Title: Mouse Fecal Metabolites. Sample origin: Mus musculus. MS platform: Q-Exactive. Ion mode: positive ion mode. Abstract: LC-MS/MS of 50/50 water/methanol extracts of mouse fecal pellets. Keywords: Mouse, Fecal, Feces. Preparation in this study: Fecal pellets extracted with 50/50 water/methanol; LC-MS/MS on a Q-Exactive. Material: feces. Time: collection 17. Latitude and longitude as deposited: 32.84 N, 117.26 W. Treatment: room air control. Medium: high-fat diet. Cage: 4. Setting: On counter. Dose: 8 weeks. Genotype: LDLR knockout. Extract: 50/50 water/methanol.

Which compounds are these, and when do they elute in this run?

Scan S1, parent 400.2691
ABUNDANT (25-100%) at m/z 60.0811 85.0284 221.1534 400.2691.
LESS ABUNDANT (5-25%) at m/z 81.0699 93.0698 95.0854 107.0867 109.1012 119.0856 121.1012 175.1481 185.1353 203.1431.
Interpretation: Level 3: CAR 14:2;O2 | C21H37NO6 | [M+H]+. Retention time: 3.7 min.
Peak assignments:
  m/z 400.2691 precursor
  m/z 221.1534 C14H21O2+ (loss of C7H17NO4)
  m/z 203.1431 C14H19O+ (loss of C7H19NO5)
  m/z 175.1481 C13H19+
  m/z 121.1012 C9H13+
  m/z 119.0856 C9H11+
  m/z 109.1012 C8H13+
  m/z 107.0867 C8H11+
  m/z 95.0854 C7H11+
  m/z 93.0698 C7H9+
  m/z 85.0284 C4H5O2+
  m/z 81.0699 C6H9+
  m/z 60.0811 C3H10N+

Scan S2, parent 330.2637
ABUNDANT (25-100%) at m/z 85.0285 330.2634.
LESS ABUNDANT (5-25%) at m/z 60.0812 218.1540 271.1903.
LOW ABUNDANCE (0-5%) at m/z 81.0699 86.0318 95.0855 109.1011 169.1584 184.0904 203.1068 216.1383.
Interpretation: Lipid: CAR 11:0 (C18H35NO4, [M+H]+). Branching and the place of the chain on the backbone are not determined. Retention time: 4.4 min.
Peak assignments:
  m/z 330.2634 precursor
  m/z 271.1903 C15H27O4+ (loss of C3H9N)
  m/z 169.1584 C11H21O+ (loss of C7H15NO3)
  m/z 95.0855 C7H11+
  m/z 85.0285 C4H5O2+
  m/z 60.0812 C3H10N+

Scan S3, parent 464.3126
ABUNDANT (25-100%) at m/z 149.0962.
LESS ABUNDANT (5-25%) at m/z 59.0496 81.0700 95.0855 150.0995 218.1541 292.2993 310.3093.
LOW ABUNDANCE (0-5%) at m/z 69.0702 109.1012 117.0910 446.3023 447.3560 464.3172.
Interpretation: Composition C25H47KNO4+; not identified further. Likely class: Fatty Acyls. Another ion of the same compound would help confirm this. Retention time: 5.3 min.
Peak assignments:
  m/z 464.3172 precursor
  m/z 310.3093 C20H40NO+ (loss of C5H7KO3)
  m/z 292.2993 C20H38N+ (loss of C5H9KO4)
  m/z 218.1541 C14H20NO+
  m/z 149.0962 C10H13O+
  m/z 95.0855 C7H11+
  m/z 81.0700 C6H9+
  m/z 59.0496 C3H7O+

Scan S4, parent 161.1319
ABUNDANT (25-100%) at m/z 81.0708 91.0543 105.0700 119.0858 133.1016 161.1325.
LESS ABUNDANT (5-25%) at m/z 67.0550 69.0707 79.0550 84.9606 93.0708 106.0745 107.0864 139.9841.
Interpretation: Composition C12H17+; not identified further. Retention time: 4.6 min.
Peak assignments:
  m/z 161.1325 precursor
  m/z 133.1016 C10H13+ (loss of C2H4)
  m/z 119.0858 C9H11+ (loss of C3H6)
  m/z 107.0864 C8H11+ (loss of C4H6)
  m/z 105.0700 C8H9+ (loss of C4H8)
  m/z 93.0708 C7H9+ (loss of C5H8)
  m/z 91.0543 C7H7+ (loss of C5H10)
  m/z 81.0708 C6H9+ (loss of C6H8)
  m/z 79.0550 C6H7+ (loss of C6H10)
  m/z 69.0707 C5H9+ (loss of C7H8)
  m/z 67.0550 C5H7+ (loss of C7H10)

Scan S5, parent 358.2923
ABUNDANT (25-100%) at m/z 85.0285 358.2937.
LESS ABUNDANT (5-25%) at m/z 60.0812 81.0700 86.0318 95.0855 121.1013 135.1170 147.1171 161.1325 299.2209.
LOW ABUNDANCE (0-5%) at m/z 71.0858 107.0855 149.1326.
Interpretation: Composition C20H40NO4+; not identified further. Likely class: Fatty Acyls. Retention time: 4.8 min.
Peak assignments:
  m/z 358.2937 precursor
  m/z 299.2209 C17H31O4+ (loss of C3H9N)
  m/z 161.1325 C12H17+ (loss of C8H23NO4)
  m/z 149.1326 C11H17+
  m/z 147.1171 C11H15+
  m/z 135.1170 C10H15+
  m/z 121.1013 C9H13+
  m/z 107.0855 C8H11+
  m/z 95.0855 C7H11+
  m/z 85.0285 C4H5O2+
  m/z 81.0700 C6H9+
  m/z 71.0858 C5H11+
  m/z 60.0812 C3H10N+

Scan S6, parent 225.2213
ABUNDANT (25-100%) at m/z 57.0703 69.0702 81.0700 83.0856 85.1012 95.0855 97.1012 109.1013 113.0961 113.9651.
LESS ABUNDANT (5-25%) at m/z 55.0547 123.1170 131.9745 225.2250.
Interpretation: Composition C15H29O+; not identified further. Retention time: 5.3 min.
Peak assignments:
  m/z 123.1170 C9H15+ (loss of C6H14O)
  m/z 113.0961 C7H13O+ (loss of C8H16)
  m/z 109.1013 C8H13+ (loss of C7H16O)
  m/z 97.1012 C7H13+ (loss of C8H16O)
  m/z 95.0855 C7H11+ (loss of C8H18O)
  m/z 85.1012 C6H13+ (loss of C9H16O)
  m/z 83.0856 C6H11+ (loss of C9H18O)
  m/z 81.0700 C6H9+ (loss of C9H20O)
  m/z 69.0702 C5H9+ (loss of C10H20O)
  m/z 57.0703 C4H9+ (loss of C11H20O)
  m/z 55.0547 C4H7+ (loss of C11H22O)

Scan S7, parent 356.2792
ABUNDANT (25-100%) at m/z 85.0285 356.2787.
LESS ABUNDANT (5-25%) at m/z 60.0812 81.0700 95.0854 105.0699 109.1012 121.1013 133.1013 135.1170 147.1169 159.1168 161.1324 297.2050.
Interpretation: acylcarnitine; CAR 13:1; C20H37NO4; [M+H]+. Retention time: 4.7 min.
Peak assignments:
  m/z 356.2787 precursor
  m/z 297.2050 C17H29O4+ (loss of C3H9N)
  m/z 161.1324 C12H17+ (loss of C8H21NO4)
  m/z 159.1168 C12H15+ (loss of C8H23NO4)
  m/z 147.1169 C11H15+
  m/z 135.1170 C10H15+
  m/z 133.1013 C10H13+
  m/z 121.1013 C9H13+
  m/z 109.1012 C8H13+
  m/z 105.0699 C8H9+
  m/z 95.0854 C7H11+
  m/z 85.0285 C4H5O2+
  m/z 81.0700 C6H9+
  m/z 60.0812 C3H10N+

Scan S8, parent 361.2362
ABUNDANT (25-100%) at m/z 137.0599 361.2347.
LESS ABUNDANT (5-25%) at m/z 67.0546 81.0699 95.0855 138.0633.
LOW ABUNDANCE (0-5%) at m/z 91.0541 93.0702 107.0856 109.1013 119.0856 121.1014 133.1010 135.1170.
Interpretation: Best ion formula, uncertain: C22H33O4+. Retention time: 5.1 min.
Peak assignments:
  m/z 361.2347 precursor
  m/z 137.0599 C8H9O2+
  m/z 107.0856 C8H11+
  m/z 95.0855 C7H11+
  m/z 81.0699 C6H9+
  m/z 67.0546 C5H7+

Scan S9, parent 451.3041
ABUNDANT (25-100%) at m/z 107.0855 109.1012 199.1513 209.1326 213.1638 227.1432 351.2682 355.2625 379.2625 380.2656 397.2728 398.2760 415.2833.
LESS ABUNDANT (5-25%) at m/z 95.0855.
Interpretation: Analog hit: 3-alpha-7-beta-12-keto | CC(CCC(=O)O)C1CCC2C3C(O)CC4CC(O)CCC4(C)C3CC(=O)C12C | [M+H]+ | delta +44.0262 | +C2H4O. Likely C26H42O6, observed as [M+H]+. The formula is firmer than the structure. Retention time: 3.8 min.
Peak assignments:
  m/z 415.2833 C26H39O4+ (loss of 2 H2O)
  m/z 397.2728 C26H37O3+ (loss of 3 H2O)
  m/z 379.2625 C26H35O2+ (loss of H8O4)
  m/z 351.2682 C25H35O+ (loss of CH8O5)
  m/z 227.1432 C16H19O+
  m/z 213.1638 C16H21+
  m/z 209.1326 C16H17+
  m/z 109.1012 C8H13+
  m/z 107.0855 C8H11+
  m/z 95.0855 C7H11+

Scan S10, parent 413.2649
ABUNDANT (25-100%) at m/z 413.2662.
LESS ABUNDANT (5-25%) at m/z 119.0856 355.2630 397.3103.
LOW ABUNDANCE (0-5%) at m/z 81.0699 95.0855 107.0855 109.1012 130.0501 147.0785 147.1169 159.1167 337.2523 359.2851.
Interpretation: C24H38NaO4+; most likely C24H38O4 as [M+Na]+. No structure assigned. Retention time: 5.0 min.
Possible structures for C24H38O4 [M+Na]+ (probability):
  Apocholic acid, CC(CCC(=O)O)C1CCC2=C3CCC4CC(O)CCC4(C)C3CC(O)C21C 0.25
  6beta-Hydroxy-3-oxo-5beta-cholan-24-oic Acid, CC(CCC(=O)O)C1CCC2C3CC(O)C4CC(=O)CCC4(C)C3CCC12C 0.06
  3a,7k-chenodeoxy-cholic-acid, CC(CCC(=O)O)C1CCC2C3C(=O)CC4CC(O)CCC4(C)C3CCC12C 0.06
  not listed 0.63
Peak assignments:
  m/z 413.2662 precursor
  m/z 159.1167 C12H15+
  m/z 147.1169 C11H15+
  m/z 147.0785 C8H12NaO+
  m/z 119.0856 C9H11+
  m/z 109.1012 C8H13+
  m/z 107.0855 C8H11+
  m/z 95.0855 C7H11+
  m/z 81.0699 C6H9+
